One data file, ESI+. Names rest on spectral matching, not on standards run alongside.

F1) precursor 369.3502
above 15% of base peak: 57.0692 [C4H9+], 67.0535 [C5H7+], 69.0691 [C5H9+], 81.0690 [C6H9+], 83.0845 [C6H11+], 95.0845 [C7H11+], 107.0844 [C8H11+], 109.0999 [C8H13+], 119.0844 [C9H11+], 121.0999 [C9H13+], 123.1157 [C9H15+], 133.0998 [C10H13+], 135.1154 [C10H15+], 147.1155 [C11H15+], 149.1311 [C11H17+], 161.1310 [C12H17+], 175.1468 [C13H19+], 369.3494 [C27H45+ precursor].
Assignment: The ion is C27H45+. Eluted at 9.5 min.

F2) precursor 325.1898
above 15% of base peak: 307.1789 [C20H23N2O+ (loss of H2O)], 325.1892 [C20H25N2O2+ precursor]. below 15%: 79.0534 [C6H7+], 81.0690 [C6H9+], 82.0642 [C5H8N+], 110.0954 [C7H12N+], 160.0745 [C10H10NO+], 166.1213 [C10H16NO+], 172.0745 [C11H10NO+], 173.0831 [C11H11NO+•], 174.0897 [C11H12NO+], 184.0742 [C12H10NO+], 186.0896 [C12H12NO+], 198.0899 [C13H12NO+], 226.1216, 253.1318 [C16H17N2O+ (loss of C4H8O)], 264.1377, 279.1464 [C18H19N2O+ (loss of C2H6O)].
Assignment: [M+H]+ of Quinidine (C20H24N2O2); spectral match. C=CC1CN2CCC1CC2C(O)c1ccnc2ccc(OC)cc12. Eluted at 9.5 min.

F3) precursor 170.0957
above 15% of base peak: 92.0485 [C6H6N+ (loss of C6H6)], 93.0564 [C6H7N+•], 170.0953 [C12H12N+ precursor]. below 15%: 55.9340, 56.9642, 65.0379 [C5H5+], 70.0643 [C4H8N+], 80.0484, 82.0643 [C5H8N+ (loss of C7H4)], 96.0433, 96.0796, 101.9489, 105.9418, 106.0644, 110.0593, 124.0747, 142.0849, 153.0690 [C12H9+ (loss of NH3)].
Assignment: The ion is C12H12N+. Eluted at 9.5 min.

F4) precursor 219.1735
above 15% of base peak: 56.9643, 84.9589, 121.1002 [C9H13+ (loss of C6H10O)], 203.1418 [C14H19O+ (loss of CH4)], 219.1732 [C15H23O+ precursor]. below 15%: 55.0537 [C4H7+], 67.0536 [C5H7+], 79.0534 [C6H7+], 81.0690 [C6H9+], 93.0690 [C7H9+], 95.0482 [C6H7O+], 107.0847 [C8H11+], 119.0844 [C9H11+], 133.1001 [C10H13+ (loss of C5H10O)], 135.1162 [C10H15+ (loss of C5H8O)], 161.1310 [C12H17+ (loss of C3H6O)], 175.0005, 205.0101.
Assignment: The ion is C15H23O+. Eluted at 9.5 min.
Candidates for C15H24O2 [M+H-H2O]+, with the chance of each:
  3,5-Di-tert-butyl-4-hydroxybenzyl alcohol, CC(C)(C)c1cc(CO)cc(C(C)(C)C)c1O: 28%
  none of these: 72%

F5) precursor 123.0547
above 15% of base peak: 80.0487 [C5H6N+ (loss of HNCO)], 96.0436 [C5H6NO+ (loss of HCN)], 123.0543 [C6H7N2O+ precursor]. below 15%: 53.0382 [C4H5+ (loss of C2H2N2O)], 55.0537, 58.9321, 59.9297, 67.0536, 78.0331 [C5H4N+ (loss of CH3NO)], 79.0535, 81.0691, 95.0483, 95.0847, 106.0279 [C6H4NO+ (loss of NH3)].
Assignment: Nicotinamide, C6H6N2O, [M+H]+, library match (level 2). SMILES NC(=O)c1cccnc1 The isomer Isonicotinamide (NC(=O)c1ccncc1) fits about as well. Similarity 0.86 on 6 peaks. Eluted at 9.6 min.

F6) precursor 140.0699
above 15% of base peak: 67.0536 [C5H7+ (loss of C2H3NO2)], 80.0487 [C5H6N+ (loss of C2H4O2)], 94.0643 [C6H8N+ (loss of CH2O2)], 108.0434 [C6H6NO+ (loss of CH4O)], 112.0749 [C6H10NO+ (loss of CO)], 122.0591 [C7H8NO+ (loss of H2O)], 138.0539, 140.0696 [C7H10NO2+ precursor]. below 15%: 53.0382 [C4H5+ (loss of C3H5NO2)], 56.0492 [C3H6N+ (loss of C4H4O2)], 56.9644, 62.9285, 68.0488 [C4H6N+ (loss of C3H4O2)], 70.0645 [C4H8N+ (loss of C3H2O2)], 96.0439 [C5H6NO+ (loss of C2H4O)], 98.0589 [C5H8NO+ (loss of C2H2O)], 112.0384 [C5H6NO2+ (loss of C2H4)], 126.0541 [C6H8NO2+ (loss of CH2)].
Assignment: The ion is C7H10NO2+. Eluted at 9.6 min.
Candidates, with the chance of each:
  deferiprone, Cc1c(O)c(=O)ccn1C as [M+H]+: 7%
  5-(hydroxymethyl)-1-methylpyrrole-2-carbaldehyde, Cn1c(C=O)ccc1CO as [M+H]+: 6%
  1,4-dimethylpyridin-1-ium-2,3-diol, Cc1cc[n+](C)c(O)c1O as [M+H]+: 3%
  none of these: 84%

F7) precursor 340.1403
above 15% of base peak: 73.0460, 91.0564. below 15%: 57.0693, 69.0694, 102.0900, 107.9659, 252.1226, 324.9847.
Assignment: No annotation. Eluted at 9.6 min.

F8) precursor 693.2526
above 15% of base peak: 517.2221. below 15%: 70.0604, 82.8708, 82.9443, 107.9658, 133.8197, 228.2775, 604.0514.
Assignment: No confident match or formula. Eluted at 9.6 min.

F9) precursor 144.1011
above 15% of base peak: 55.0538 [C4H7+ (loss of C3H7NO2)], 56.0490 [C3H6N+ (loss of C4H8O2)], 69.0693 [C5H9+ (loss of C2H5NO2)], 70.0645 [C4H8N+ (loss of C3H6O2)], 84.0436 [C4H6NO+ (loss of C3H8O)], 88.0385 [C3H6NO2+ (loss of C4H8)], 96.0435 [C5H6NO+ (loss of C2H8O)], 98.0592 [C5H8NO+ (loss of C2H6O)], 98.0956 [C6H12N+ (loss of CH2O2)], 115.0534, 116.1061 [C6H14NO+ (loss of CO)], 126.0539, 129.9948, 144.1011 [C7H14NO2+ precursor]. below 15%: 81.0328 [C5H5O+ (loss of C2H9NO)], 84.9590, 116.0608, 117.0689.
Assignment: The ion is C7H14NO2+. Eluted at 9.7 min.

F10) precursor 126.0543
above 15% of base peak: 53.0381 [C4H5+ (loss of C2H3NO2)], 80.0487 [C5H6N+ (loss of CH2O2)], 108.0434 [C6H6NO+ (loss of H2O)], 126.0540 [C6H8NO2+ precursor]. below 15%: 55.0538 [C4H7+ (loss of C2HNO2)], 56.0490 [C3H6N+ (loss of C3H2O2)], 56.9643, 61.9272, 68.0489 [C4H6N+ (loss of C2H2O2)], 69.0567, 70.0645 [C4H8N+ (loss of C2O2)], 81.0327 [C5H5O+ (loss of CH3NO)], 82.0644, 83.0722, 84.0435 [C4H6NO+ (loss of C2H2O)], 84.0799, 84.9590, 98.0592 [C5H8NO+ (loss of CO)].
Assignment: The ion is C6H8NO2+. Eluted at 9.7 min.

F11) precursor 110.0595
above 15% of base peak: 65.0379 [C5H5+ (loss of CH3NO)], 67.0410, 82.0643 [C5H8N+ (loss of CO)], 110.0591 [C6H8NO+ precursor]. below 15%: 53.0381 [C4H5+ (loss of C2H3NO)], 54.0333 [C3H4N+ (loss of C3H4O)], 55.0286, 55.0538 [C4H7+ (loss of C2HNO)], 56.0490 [C3H6N+ (loss of C3H2O)], 59.9296, 67.0536 [C5H7+ (loss of HNCO)], 68.0570, 80.0487 [C5H6N+ (loss of CH2O)], 82.0404, 83.0596, 92.0487 [C6H6N+ (loss of H2O)], 95.0357 [C5H5NO+•], 96.0435 [C5H6NO+ (loss of CH2)].
Assignment: The ion is C6H8NO+. Eluted at 9.7 min.

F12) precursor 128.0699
above 15% of base peak: 70.0645 [C4H8N+ (loss of C2H2O2)], 82.0644 [C5H8N+ (loss of CH2O2)], 100.0749 [C5H10NO+ (loss of CO)], 128.0699 [C6H10NO2+ precursor]. below 15%: 55.0412, 55.0538 [C4H7+ (loss of C2H3NO2)], 57.0443, 67.0411, 68.0489, 80.0488, 83.0722, 110.0592.
Assignment: The ion is C6H10NO2+. Eluted at 9.7 min.

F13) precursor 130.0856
above 15% of base peak: 55.0538 [C4H7+ (loss of C2H5NO2)], 56.0490 [C3H6N+ (loss of C3H6O2)], 84.0437 [C4H6NO+ (loss of C2H6O)], 84.0800 [C5H10N+ (loss of CH2O2)]. below 15%: 57.0694, 67.0537 [C5H7+ (loss of CH5NO2)], 70.0646 [C4H8N+ (loss of C2H4O2)], 72.0801 [C4H10N+ (loss of C2H2O2)], 82.0644 [C5H8N+ (loss of CH4O2)], 95.0482, 102.0905 [C5H12NO+ (loss of CO)], 103.0534, 112.0748, 130.0853 [C6H12NO2+ precursor].
Assignment: The ion is C6H12NO2+. Eluted at 9.7 min.

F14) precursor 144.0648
above 15% of base peak: 55.0538 [C4H7+ (loss of C2H3NO3)], 56.0490 [C3H6N+ (loss of C3H4O3)], 69.0692 [C5H9+ (loss of CHNO3)], 70.0645 [C4H8N+ (loss of C2H2O3)], 84.0436 [C4H6NO+ (loss of C2H4O2)], 88.0385 [C3H6NO2+ (loss of C3H4O)], 96.0435 [C5H6NO+ (loss of CH4O2)], 98.0592 [C5H8NO+ (loss of CH2O2)], 98.0955, 115.0533, 126.0541 [C6H8NO2+ (loss of H2O)], 129.9946, 144.0647 [C6H10NO3+ precursor]. below 15%: 68.0490 [C4H6N+ (loss of C2H4O3)], 84.0799, 84.9588, 86.0956, 116.1060.
Assignment: The ion is C6H10NO3+. Eluted at 9.7 min.

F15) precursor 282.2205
above 15% of base peak: 84.9591, 134.0956 [C9H12N+], 282.2203 [C20H28N+ precursor]. below 15%: 56.9643, 57.0695 [C4H9+], 72.9551, 73.0463, 91.0567, 98.9747, 102.9695, 176.9358, 210.1258 [C15H16N+ (loss of C5H12)], 211.1345 [C15H17N+•], 266.9958, 267.9267, 267.9980, 268.9774, 270.9933.
Assignment: The ion is C20H28N+. Eluted at 9.7 min.
Candidates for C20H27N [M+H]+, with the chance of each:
  N-phenyl-4-(2,4,4-trimethylpentan-2-yl)aniline, CC(C)(C)CC(C)(C)c1ccc(Nc2ccccc2)cc1: 15%
  DBDPA, CC(C)(C)c1ccc(Nc2ccc(C(C)(C)C)cc2)cc1: 4%
  none of these: 81%

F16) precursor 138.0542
above 15% of base peak: 56.0490 [C3H6N+ (loss of C4H2O2)], 65.0380 [C5H5+ (loss of C2H3NO2)], 69.0441, 80.0488 [C5H6N+ (loss of C2H2O2)], 82.0644 [C5H8N+ (loss of C2O2)], 83.0596, 92.0487 [C6H6N+ (loss of CH2O2)], 94.0279 [C5H4NO+ (loss of C2H4O)], 94.0642 [C6H8N+ (loss of CO2)], 96.0437 [C5H6NO+ (loss of C2H2O)], 110.0592 [C6H8NO+ (loss of CO)], 110.0702, 120.0435 [C7H6NO+ (loss of H2O)], 123.0418, 138.0539 [C7H8NO2+ precursor]. below 15%: 67.0536 [C5H7+ (loss of C2HNO2)], 78.0084, 92.0242 [C6H4O+•].
Assignment: The ion is C7H8NO2+. Eluted at 9.7 min.

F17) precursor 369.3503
above 15% of base peak: 57.0692 [C4H9+], 69.0691 [C5H9+], 81.0689 [C6H9+], 83.0845 [C6H11+], 93.0688 [C7H9+], 95.0844 [C7H11+], 105.0688 [C8H9+], 107.0842 [C8H11+], 109.1000 [C8H13+], 121.0998 [C9H13+], 123.1156 [C9H15+], 133.0999 [C10H13+], 135.1153 [C10H15+], 147.1154 [C11H15+], 149.1310 [C11H17+], 161.1310 [C12H17+], 175.1465 [C13H19+], 369.3491 [C27H45+ precursor].
Assignment: The ion is C27H45+. Eluted at 9.7 min.

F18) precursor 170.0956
above 15% of base peak: 92.0486 [C6H6N+ (loss of C6H6)], 93.0564 [C6H7N+•], 170.0953 [C12H12N+ precursor]. below 15%: 55.0538 [C4H7+], 65.0380 [C5H5+], 70.0647 [C4H8N+], 79.0536, 80.0488 [C5H6N+ (loss of C7H6)], 82.0644 [C5H8N+ (loss of C7H4)], 96.0437, 96.0799, 101.9489, 110.0590, 124.0743, 126.0535, 142.0853, 152.0706, 153.0687 [C12H9+ (loss of NH3)].
Assignment: The ion is C12H12N+. Class: Benzene and substituted derivatives. Eluted at 9.7 min.

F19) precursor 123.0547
above 15% of base peak: 80.0487 [C5H6N+ (loss of HNCO)], 96.0436 [C5H6NO+ (loss of HCN)], 123.0543 [C6H7N2O+ precursor]. below 15%: 53.0382 [C4H5+ (loss of C2H2N2O)], 55.0538, 58.9322, 59.9297, 60.9375, 67.0536, 72.9365, 78.0331 [C5H4N+ (loss of CH3NO)], 79.0535, 81.0692, 95.0483, 95.0847, 106.0279 [C6H4NO+ (loss of NH3)], 106.9426.
Assignment: Tentative: Nicotinamide (C6H6N2O, [M+H]+), NC(=O)c1cccnc1, or a close isomer. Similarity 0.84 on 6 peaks. Eluted at 9.8 min.

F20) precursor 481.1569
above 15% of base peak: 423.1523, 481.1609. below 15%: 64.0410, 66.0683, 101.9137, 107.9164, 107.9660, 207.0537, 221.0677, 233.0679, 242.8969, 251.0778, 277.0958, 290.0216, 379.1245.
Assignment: No confident match or formula. Eluted at 9.8 min.

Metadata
Organism or sample type: Homo sapiens
Mass spectrometer: Orbitrap Fusion Lumos
Material: plasma (NIST RM 8231 suite)
Method: C18 HSS T3, positive mode
Extract: cold ethanol protein precipitation
Group: suite 2 material A
Project: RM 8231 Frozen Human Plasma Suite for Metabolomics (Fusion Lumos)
